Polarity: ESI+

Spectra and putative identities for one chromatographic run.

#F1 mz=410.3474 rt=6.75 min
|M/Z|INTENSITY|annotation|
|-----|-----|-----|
|57.070|144|C4H9+|
|59.973|52||
|71.086|119|C5H11+|
|81.070|56|C6H9+|
|85.101|86|C6H13+|
|89.060|999||
|90.977|276||
|102.055|86||
|130.050|132||
|133.086|693||
|134.895|66||
|148.061|371||
|239.149|141|C10H23O6+ loss of C11H25N|
|243.233|74||
Call: Ion formula C21H48NO6+; adduct and structure open. (p = 0.97)

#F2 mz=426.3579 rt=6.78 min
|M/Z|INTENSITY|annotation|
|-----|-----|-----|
|60.081|115|C3H10N+|
|85.029|999|C4H5O2+|
|426.358|510|C25H48NO4+ precursor|
Call: Ion formula C25H48NO4+; adduct and structure open. (p = 1.00)

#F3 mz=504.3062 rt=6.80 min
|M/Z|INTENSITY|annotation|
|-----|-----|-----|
|120.966|166||
|145.997|40|C2H6NNaO3P+|
|176.992|40|C3H7NaO5P+|
|195.003|127|C3H9NaO6P+|
|341.305|319|C21H41O3+ loss of C2H7NNaO4P|
|443.254|243|C21H41NaO6P+ loss of C2H7NO|
|461.264|999|C21H43NaO7P+ loss of C2H5N|
|462.268|140||
|504.306|191|C23H48NNaO7P+ precursor|
Call: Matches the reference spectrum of LPE 18:0: C23H48NO7P, ion [M+Na]+.

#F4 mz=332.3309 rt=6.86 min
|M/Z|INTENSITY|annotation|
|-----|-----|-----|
|57.070|89|C4H9+|
|58.066|214|C3H8N+|
|71.086|48|C5H11+|
|81.070|35|C6H9+|
|91.054|569|C7H7+|
|95.085|40|C7H11+|
|109.101|24|C8H13+|
|135.003|138||
|149.060|148||
|240.269|251|C16H34N+ loss of C7H8|
|241.271|42||
|314.030|26||
|332.331|999|C23H42N+ precursor|
Call: Benzyl-dimethyl-tetradecylammonium, CCCCCCCCCCCCCC[N+](C)(C)Cc1ccccc1 or a close isomer (C23H42N, [M]+). (p = 0.98).
Chance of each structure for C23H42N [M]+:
  Benzyl-dimethyl-tetradecylammonium, CCCCCCCCCCCCCC[N+](C)(C)Cc1ccccc1, p=0.98
  other, p=0.02

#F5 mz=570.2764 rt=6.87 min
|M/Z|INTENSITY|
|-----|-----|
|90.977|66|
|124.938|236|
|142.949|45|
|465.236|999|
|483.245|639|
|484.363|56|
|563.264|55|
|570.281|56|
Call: Unassigned.
